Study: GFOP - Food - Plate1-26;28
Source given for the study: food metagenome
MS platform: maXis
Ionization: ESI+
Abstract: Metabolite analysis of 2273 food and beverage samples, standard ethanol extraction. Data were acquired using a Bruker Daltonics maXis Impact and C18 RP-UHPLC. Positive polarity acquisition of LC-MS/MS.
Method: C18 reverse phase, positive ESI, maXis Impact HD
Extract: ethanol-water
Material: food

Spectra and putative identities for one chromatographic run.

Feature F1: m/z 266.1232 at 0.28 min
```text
70.064 -- 2
86.060 -- 8 [C4H8NO+]
87.044 -- 17
97.028 -- 13 [C5H5O2+]
98.060 -- 42 [C5H8NO+]
109.028 -- 8 [C6H5O2+]
110.059 -- 4
112.075 -- 3
116.070 -- 16 [C5H10NO2+]
124.075 -- 3
126.055 -- 7
127.038 -- 5 [C6H7O3+]
128.070 -- 36 [C6H10NO2+]
136.061 -- 5
138.089 -- 3
140.069 -- 5
143.057 -- 3
144.066 -- 7 [C6H10NO3+]
146.081 -- 3 [C6H12NO3+]
148.075 -- 2
152.071 -- 4 [C8H10NO2+]
158.081 -- 3 [C7H12NO3+]
164.070 -- 8 [C9H10NO2+]
166.087 -- 4 [C9H12NO2+]
168.065 -- 3 [C8H10NO3+ (loss of C2H10O4)]
170.080 -- 4
176.069 -- 3
182.080 -- 18
188.091 -- 4
194.081 -- 18 [C10H12NO3+ (loss of H8O4)]
212.091 -- 13
230.101 -- 52 [C10H16NO5+ (loss of 2 H2O)]
231.104 -- 4
248.112 -- 100 [C10H18NO6+ (loss of H2O)]
249.116 -- 8
266.122 -- 3 [C10H20NO7+ (precursor)]
```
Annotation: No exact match. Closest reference: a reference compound, CC(NC(C=O)C(O)C(O)C(O)CO)C(O)O ([M+H]+ 254.1234), shifted by +12.0000 (+C). (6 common, 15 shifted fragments) Formula C10H19NO7, [M+H]+. The link is tentative.

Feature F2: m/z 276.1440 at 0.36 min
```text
84.043 -- 6
86.097 -- 18 [C5H12N+]
87.032 -- 10
88.040 -- 9 [C3H6NO2+]
97.028 -- 18 [C5H5O2+]
98.096 -- 9 [C6H12N+]
99.045 -- 4
109.028 -- 4 [C6H5O2+]
112.038 -- 11 [C5H6NO2+]
114.054 -- 7 [C5H8NO2+]
127.039 -- 6 [C6H7O3+]
128.107 -- 17 [C7H14NO+]
130.048 -- 18
132.101 -- 13 [C6H14NO2+]
138.054 -- 8
142.049 -- 7 [C6H8NO3+]
143.056 -- 9
144.100 -- 4
154.049 -- 8
161.068 -- 26
164.070 -- 8 [C9H10NO2+]
164.106 -- 5
168.101 -- 4
170.119 -- 8
182.117 -- 5 [C10H16NO2+ (loss of C2H6O4)]
192.066 -- 8 [C10H10NO3+ (loss of C2H12O3)]
194.118 -- 5 [C11H16NO2+ (loss of CH6O4)]
210.111 -- 4
212.128 -- 34 [C11H18NO3+ (loss of CH2O2 + H2O)]
213.130 -- 4
230.138 -- 100 [C11H20NO4+ (loss of CH2O2)]
231.142 -- 9
238.072 -- 6
258.132 -- 28
259.136 -- 4
276.144 -- 9 [C12H22NO6+ (precursor)]
```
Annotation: The ion is C12H22NO6+. Likely class: Carboxylic acids and derivatives. Estimated probability 1.00.
Structure candidates for C12H23NO7 [M+H-H2O]+, most likely first: 0.18 CC(C)CC(NCC(=O)C(O)C(O)C(O)CO)C(=O)O; 0.16 CC(C)CC(NC(C=O)C(O)C(O)C(O)CO)C(=O)O; 0.66 other

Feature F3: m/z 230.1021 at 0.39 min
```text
69.035 -- 4
70.066 -- 10 [C4H8N+]
81.035 -- 7
86.060 -- 38 [C4H8NO+]
86.096 -- 4
87.063 -- 4
96.046 -- 6
97.028 -- 100 [C5H5O2+]
98.032 -- 9
98.060 -- 87 [C5H8NO+]
99.045 -- 6 [C5H7O2+]
99.061 -- 5
109.028 -- 24 [C6H5O2+]
110.059 -- 13
111.044 -- 4
120.081 -- 4
124.035 -- 6
124.075 -- 9 [C7H10NO+]
125.045 -- 5
127.037 -- 8
128.071 -- 7 [C6H10NO2+]
138.055 -- 9 [C7H8NO2+ (loss of C3H8O3)]
138.091 -- 11 [C8H12NO+ (loss of C2H4O4)]
140.070 -- 7 [C7H10NO2+ (loss of C3H6O3)]
142.056 -- 4
142.086 -- 25 [C7H12NO2+ (loss of C3H4O3)]
148.074 -- 7
158.059 -- 5
159.042 -- 4
164.068 -- 4
166.086 -- 10 [C9H12NO2+ (loss of CH2O2 + H2O)]
176.069 -- 10
182.081 -- 16 [C9H12NO3+ (loss of CH4O2)]
194.080 -- 42 [C10H12NO3+ (loss of 2 H2O)]
195.080 -- 4
212.090 -- 10
```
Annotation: The ion is C10H16NO5+. Estimated probability 0.99.
Structure candidates for C10H17NO6 [M+H-H2O]+, most likely first: 0.21 1-[(2,3,4,5-tetrahydroxyoxan-2-yl)methyl]pyrrolidin-2-one, O=C1CCCN1CC1(O)OCC(O)C(O)C1O; 0.79 other

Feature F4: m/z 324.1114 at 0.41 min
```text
73.011 -- 7 [C3H5S+]
85.029 -- 10 [C4H5O2+]
97.030 -- 4
109.028 -- 4
110.063 -- 2
127.039 -- 11 [C6H7O3+]
130.051 -- 3
132.102 -- 3
144.066 -- 4 [C6H10NO3+]
145.032 -- 100 [C6H9O2S+]
146.033 -- 6
147.030 -- 5 [C5H7O5+]
160.077 -- 2
161.067 -- 8
162.056 -- 7
162.077 -- 4
174.061 -- 3
178.084 -- 3
180.062 -- 3
180.102 -- 3
192.064 -- 2
192.106 -- 3
198.112 -- 3
212.056 -- 2
218.048 -- 4 [C8H12NO4S+]
218.080 -- 3
232.096 -- 3
234.114 -- 7
258.131 -- 2
260.096 -- 2
288.091 -- 13 [C12H18NO5S+ (loss of 2 H2O)]
305.154 -- 2
306.100 -- 9 [C12H20NO6S+ (loss of H2O)]
306.141 -- 2
322.091 -- 5
322.129 -- 8
```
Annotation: Ion C12H22NO7S+, likely [M+H]+ of C12H21NO7S; structure open. Likely class: Carboxylic acids and derivatives. Estimated probability 0.94.
Structure candidates for C12H21NO7S [M+H]+, most likely first: 0.30 C=CCSCC(NCC(=O)C(O)C(O)C(O)CO)C(=O)O; 0.08 C=CCSCC(NCC1(O)OCC(O)C(O)C1O)C(=O)O; 0.03 C=CCSCC(NC1(CO)OC(CO)C(O)C1O)C(=O)O; 0.03 C=CCSCC(NCC1(O)OC(CO)C(O)C1O)C(=O)O (in silico); 0.56 other

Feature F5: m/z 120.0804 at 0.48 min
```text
77.038 -- 32 [C6H5+ (loss of C2H5N)]
78.041 -- 3
91.054 -- 43 [C7H7+ (loss of CH3N)]
92.058 -- 4
93.069 -- 3
95.049 -- 37
96.053 -- 2
102.046 -- 9
103.054 -- 100 [C8H7+ (loss of NH3)]
104.057 -- 10
105.044 -- 77
106.048 -- 7
117.057 -- 4
118.064 -- 11
120.080 -- 26 [C8H10N+ (precursor)]
```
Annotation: The ion is C8H10N+. Estimated probability 1.00.

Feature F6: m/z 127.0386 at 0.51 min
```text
69.034 -- 3
81.034 -- 81 [C5H5O+ (loss of CH2O2)]
82.038 -- 5
97.026 -- 5
109.028 -- 100 [C6H5O2+ (loss of H2O)]
110.033 -- 12
127.038 -- 2 [C6H7O3+ (precursor)]
```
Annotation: The ion is C6H7O3+. Estimated probability 1.00.

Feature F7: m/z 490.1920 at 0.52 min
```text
85.029 -- 3
97.029 -- 3
120.080 -- 15 [C8H10N+]
127.038 -- 7 [C6H7O3+]
132.080 -- 13 [C9H10N+]
143.057 -- 4
145.049 -- 4
161.068 -- 5
162.091 -- 2
166.086 -- 22 [C9H12NO2+]
167.089 -- 3
178.086 -- 12 [C10H12NO2+]
198.091 -- 4 [C13H12NO+]
228.099 -- 2
244.096 -- 16 [C14H14NO3+]
245.098 -- 4
246.112 -- 7 [C14H16NO3+]
264.123 -- 36 [C14H18NO4+]
265.125 -- 7
282.133 -- 5 [C14H20NO5+]
292.118 -- 56 [C15H18NO5+]
293.120 -- 9
310.128 -- 100 [C15H20NO6+]
311.073 -- 3
311.132 -- 20
312.133 -- 3
426.174 -- 3
454.170 -- 2
472.180 -- 11 [C21H30NO11+ (loss of H2O)]
473.183 -- 3
```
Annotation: Ion C21H32NO12+, likely [M+H]+ of C21H31NO12; structure open. Likely class: Carboxylic acids and derivatives. Estimated probability 0.99.
Structure candidates for C21H31NO12 [M+H]+, most likely first: 0.24 O=C(O)C(Cc1ccccc1)NCC1(O)OCC(O)C(OC2OC(CO)C(O)C(O)C2O)C1O; 0.06 O=C(O)C(Cc1ccccc1)NCC1(O)OC(CO)C(OC2OC(CO)C(O)C(O)C2O)C1O (in silico); 0.70 other

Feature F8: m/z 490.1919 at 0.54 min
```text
85.029 -- 4
120.080 -- 15 [C8H10N+]
127.039 -- 7 [C6H7O3+]
132.080 -- 14 [C9H10N+]
143.057 -- 3
145.049 -- 5 [C6H9O4+]
161.068 -- 4
166.086 -- 22 [C9H12NO2+]
167.089 -- 3
178.086 -- 13 [C10H12NO2+]
198.092 -- 4
244.096 -- 17 [C14H14NO3+]
245.098 -- 3
246.111 -- 8
264.122 -- 34 [C14H18NO4+]
265.127 -- 5
282.133 -- 4
292.117 -- 55 [C15H18NO5+]
293.121 -- 11
310.128 -- 100 [C15H20NO6+]
311.074 -- 3
311.131 -- 18
312.133 -- 2
365.108 -- 3
426.176 -- 4 [C20H28NO9+ (loss of CH2O2 + H2O)]
472.181 -- 12 [C21H30NO11+ (loss of H2O)]
473.185 -- 3
```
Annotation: Ion C21H32NO12+, likely [M+H]+ of C21H31NO12; structure open. Estimated probability 0.99.
Structure candidates for C21H31NO12 [M+H]+, most likely first: 0.24 O=C(O)C(Cc1ccccc1)NCC1(O)OCC(O)C(OC2OC(CO)C(O)C(O)C2O)C1O; 0.06 O=C(O)C(Cc1ccccc1)NCC1(O)OC(CO)C(OC2OC(CO)C(O)C(O)C2O)C1O (in silico); 0.70 other

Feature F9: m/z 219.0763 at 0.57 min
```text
81.034 -- 7
86.098 -- 2
91.054 -- 23 [C7H7+]
93.045 -- 4
104.050 -- 3 [C7H6N+]
105.042 -- 4
109.028 -- 2
116.049 -- 3 [C8H6N+]
117.057 -- 14 [C8H7N+•]
118.065 -- 57 [C8H8N+]
119.050 -- 12 [C8H7O+]
128.050 -- 7 [C9H6N+ (loss of C2H5NO3)]
129.049 -- 2
130.065 -- 13 [C9H8N+ (loss of C2H3NO3)]
131.061 -- 7 [C8H7N2+ (loss of C3H4O3)]
132.066 -- 5
133.075 -- 7 [C8H9N2+ (loss of C3H2O3)]
134.061 -- 3
135.053 -- 2
136.075 -- 7
144.067 -- 3
145.076 -- 62 [C9H9N2+ (loss of C2H2O3)]
146.060 -- 56 [C9H8NO+ (loss of C2H3NO2)]
147.061 -- 6
155.061 -- 8 [C10H7N2+ (loss of CH2O2 + H2O)]
156.041 -- 5
156.065 -- 2
160.062 -- 6
161.068 -- 7
162.073 -- 2
164.070 -- 4
173.070 -- 100 [C10H9N2O+ (loss of CH2O2)]
174.074 -- 7
189.064 -- 4
201.065 -- 22
202.070 -- 5
```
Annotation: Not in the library, but it fragments like a known compound (O=C(O)c1ccc(O)c2ncccc12) offset by +29.0265 = +CH3N. (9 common, 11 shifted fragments) So [M+H]+ of C11H10N2O3. Treat the relationship as a lead only.

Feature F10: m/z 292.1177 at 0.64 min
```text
91.053 -- 100 [C7H7+]
92.058 -- 12
93.059 -- 10
109.028 -- 10 [C6H5O2+]
110.033 -- 9
120.043 -- 17 [C7H6NO+]
120.081 -- 44 [C8H10N+]
121.050 -- 22 [C4H9O4+]
127.036 -- 13
130.066 -- 13 [C9H8N+]
131.051 -- 11
132.044 -- 13 [C8H6NO+]
132.081 -- 13 [C9H10N+]
137.046 -- 11 [C7H7NO2+•]
139.061 -- 10
152.064 -- 17
153.070 -- 11 [C12H9+]
155.085 -- 9 [C12H11+]
164.070 -- 12 [C9H10NO2+]
165.073 -- 12
166.049 -- 35 [C8H8NO3+]
167.085 -- 16 [C13H11+]
170.094 -- 12
182.096 -- 12 [C13H12N+]
183.053 -- 40 [C8H9NO4+•]
195.078 -- 10
198.091 -- 43 [C13H12NO+ (loss of C2H6O4)]
199.092 -- 14
210.090 -- 17
212.107 -- 71 [C14H14NO+ (loss of CH4O4)]
214.073 -- 17
228.092 -- 11
230.115 -- 10
246.108 -- 11
256.093 -- 20
292.116 -- 14 [C15H18NO5+ (precursor)]
```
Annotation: Ion C15H18NO5+, likely [M+H]+ of C15H17NO5; structure open. Estimated probability 0.91.

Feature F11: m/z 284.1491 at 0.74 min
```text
103.053 -- 4
105.070 -- 100 [C8H9+]
106.072 -- 11
120.081 -- 5
122.096 -- 5 [C8H12N+]
129.101 -- 3
130.065 -- 3
132.078 -- 4
134.096 -- 32 [C9H12N+]
135.048 -- 3
135.100 -- 5
137.064 -- 3
140.034 -- 4
143.049 -- 4
164.105 -- 4
176.107 -- 6 [C11H14NO+]
198.076 -- 7
201.060 -- 3
206.118 -- 4
248.128 -- 15 [C14H18NO3+ (loss of 2 H2O)]
266.088 -- 3
266.138 -- 74 [C14H20NO4+ (loss of H2O)]
267.140 -- 7
269.111 -- 3
```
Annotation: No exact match. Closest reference: a known compound, OCC(O)C(O)C(O)CNCCc1ccccc1 ([M+H]+ 256.1543), shifted by +27.9949 (+CO). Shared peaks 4, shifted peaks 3. That gives C14H21NO5 ([M+H]+). Treat the relationship as a lead only.

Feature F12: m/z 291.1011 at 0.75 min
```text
73.011 -- 17 [C3H5S+]
74.007 -- 2 [C2H4NS+]
84.045 -- 45 [C4H6NO+]
102.054 -- 3
105.069 -- 3
127.039 -- 2
130.049 -- 16 [C5H8NO3+ from *C(=O)CCC(N)C(=O)O]
145.031 -- 100 [C6H9O2S+ from *C(CSCC=C)C(=O)O]
146.034 -- 7
147.028 -- 4
156.066 -- 3 [C7H10NO3+]
162.060 -- 3
```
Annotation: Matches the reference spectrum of Glutamyl-S-allylcysteine. Formula C11H18N2O5S, ion [M+H]+, structure C(N)(CCC(=O)NC(CSCC=C)C(=O)O)C(=O)O. Compound class: Carboxylic acids and derivatives.

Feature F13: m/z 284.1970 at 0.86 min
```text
80.048 -- 2
81.044 -- 21 [C4H5N2+]
82.053 -- 2
83.061 -- 3
95.060 -- 16 [C5H7N2+]
103.052 -- 2
105.069 -- 37 [C8H9+]
106.073 -- 3
107.059 -- 27
108.066 -- 2
110.070 -- 4
120.082 -- 3
124.087 -- 68 [C6H10N3+]
125.070 -- 61 [C6H9N2O+]
126.074 -- 6
134.097 -- 9 [C9H12N+]
142.097 -- 58 [C6H12N3O+]
143.099 -- 3
165.056 -- 7
178.053 -- 2
206.120 -- 3
212.116 -- 4
242.078 -- 3
248.127 -- 10
248.175 -- 9
249.180 -- 2
266.139 -- 23
266.186 -- 100 [C14H24N3O2+ (loss of H2O)]
267.141 -- 6
267.190 -- 16
284.196 -- 17 [C14H26N3O3+ (precursor)]
```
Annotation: Ion C14H26N3O3+, likely [M+H]+ of C14H25N3O3; structure open. Estimated probability 0.95.
Structure candidates for C14H25N3O3 [M+H]+, most likely first: 0.07 CCCCCC(O)CC(=O)NC(CO)Cc1cnc[nH]1 (in silico); 0.03 CCC(O)CCCCC(=O)NC(CO)Cc1cnc[nH]1 (in silico); 0.03 O=C(CCCCCCCO)NC(CO)Cc1cnc[nH]1 (in silico); 0.87 other

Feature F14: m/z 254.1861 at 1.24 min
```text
95.060 -- 100 [C5H7N2+]
96.053 -- 5
109.028 -- 8 [C6H5O2+]
112.086 -- 57
176.070 -- 5
188.070 -- 9
218.166 -- 5 [C13H20N3+ (loss of 2 H2O)]
236.176 -- 16 [C13H22N3O+ (loss of H2O)]
254.184 -- 7 [C13H24N3O2+ (precursor)]
```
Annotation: Ion C13H24N3O2+, likely [M+H]+ of C13H23N3O2; structure open. Likely class: Fatty Acyls. Estimated probability 0.98.
Structure candidates for C13H23N3O2 [M+H]+, most likely first: 0.13 CCCCCC(O)CC(=O)NCCc1cnc[nH]1 (in silico); 0.87 other

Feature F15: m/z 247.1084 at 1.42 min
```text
112.022 -- 5
118.062 -- 5
120.080 -- 4
129.069 -- 29 [C10H9+]
130.065 -- 23 [C9H8N+]
131.074 -- 7
132.081 -- 12 [C9H10N+]
138.037 -- 5
142.063 -- 4
143.071 -- 6 [C7H11O3+]
144.081 -- 18 [C10H10N+]
146.062 -- 11
147.061 -- 4
154.064 -- 7 [C11H8N+ (loss of C2H7NO3)]
155.072 -- 5
156.081 -- 100 [C11H10N+ (loss of C2H5NO3)]
157.082 -- 10
158.024 -- 4
158.056 -- 3
160.073 -- 9
168.079 -- 5
170.060 -- 11 [C11H8NO+ (loss of C2H7NO2)]
172.071 -- 4
174.090 -- 13
183.069 -- 3
184.041 -- 6
184.074 -- 14
188.070 -- 7 [C11H10NO2+ (loss of C2H5NO)]
212.071 -- 3
230.053 -- 4
230.085 -- 4
```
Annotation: Ion C13H15N2O3+, likely [M+H]+ of C13H14N2O3; structure open. Estimated probability 0.97.
Structure candidates for C13H14N2O3 [M+H]+, most likely first: 0.38 O=C(O)C1Cc2c([nH]c3ccccc23)C(CO)N1; 0.04 3-(2-acetyl-1H-indol-3-yl)-2-aminopropanoic acid, CC(=O)c1[nH]c2ccccc2c1CC(N)C(=O)O; 0.03 3-(3-acetylindol-3-yl)-2-aminopropanoic acid, CC(=O)C1(CC(N)C(=O)O)C=Nc2ccccc21; 0.55 other

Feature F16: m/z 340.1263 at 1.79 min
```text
117.031 -- 4
123.043 -- 3
132.081 -- 4 [C9H10N+]
135.044 -- 23 [C8H7O2+]
145.029 -- 13 [C9H5O2+]
162.077 -- 71
163.039 -- 100 [C9H7O3+]
163.078 -- 5
164.041 -- 3
177.056 -- 3
181.049 -- 3
208.083 -- 94 [C8H10N5O2+]
209.086 -- 12
212.069 -- 3
256.061 -- 4
```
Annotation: Ion C13H18N5O6+, likely [M+H]+ of C13H17N5O6; structure open. Estimated probability 0.96.
Structure candidates for C13H17N5O6 [M+H]+, most likely first: 0.19 CC(Nc1ncnc2c1ncn2C1OC(CO)C(O)C1O)C(=O)O (in silico); 0.81 other

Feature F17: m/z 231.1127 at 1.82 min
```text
93.071 -- 6
105.041 -- 4
115.057 -- 3
118.066 -- 5 [C8H8N+]
130.065 -- 23 [C9H8N+ indolylmethyl (quinolinium)]
131.070 -- 4
141.070 -- 5
143.072 -- 44 [C10H9N+•]
144.079 -- 20
145.090 -- 4
146.060 -- 13 [C9H8NO+ (loss of C4H7NO)]
154.065 -- 13 [C11H8N+ (loss of C2H7NO2)]
155.065 -- 3
156.081 -- 15 [C11H10N+ (loss of C2H5NO2)]
157.087 -- 12
158.096 -- 100 [C11H12N+ (loss of C2H3NO2)]
159.101 -- 11
168.080 -- 27 [C12H10N+ (loss of CH5NO2)]
169.085 -- 8
170.092 -- 3
172.076 -- 4
188.074 -- 5
214.090 -- 3
```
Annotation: Neutral formula C13H14N2O2 ([M+H]+); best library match Tetrahydroharman-3-carboxylic acid, SMILES CC1NC(C(=O)O)Cc2c1[nH]c1ccccc21. Stereochemistry is not determined.

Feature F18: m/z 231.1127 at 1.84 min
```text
117.061 -- 2
118.065 -- 6 [C8H8N+]
130.065 -- 18 [C9H8N+ indolylmethyl (quinolinium)]
131.070 -- 3
142.065 -- 3 [C10H8N+ (loss of C3H7NO2)]
143.072 -- 48 [C10H9N+•]
144.079 -- 12
146.060 -- 12 [C9H8NO+ (loss of C4H7NO)]
154.065 -- 11 [C11H8N+ (loss of C2H7NO2)]
155.069 -- 3
156.081 -- 12 [C11H10N+ (loss of C2H5NO2)]
157.089 -- 14 [C11H11N+•]
158.096 -- 100 [C11H12N+ (loss of C2H3NO2)]
159.099 -- 9
167.073 -- 4
168.081 -- 29 [C12H10N+ (loss of CH5NO2)]
169.085 -- 6
188.070 -- 3 [C11H10NO2+ (loss of C2H5N)]
196.077 -- 2
214.086 -- 5 [C13H12NO2+ (loss of NH3)]
```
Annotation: Tetrahydroharman-3-carboxylic acid, C13H14N2O2, [M+H]+, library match (level 2). SMILES CC1NC(C(=O)O)Cc2c1[nH]c1ccccc21. (Alkaloids and derivatives > Harmala alkaloids)
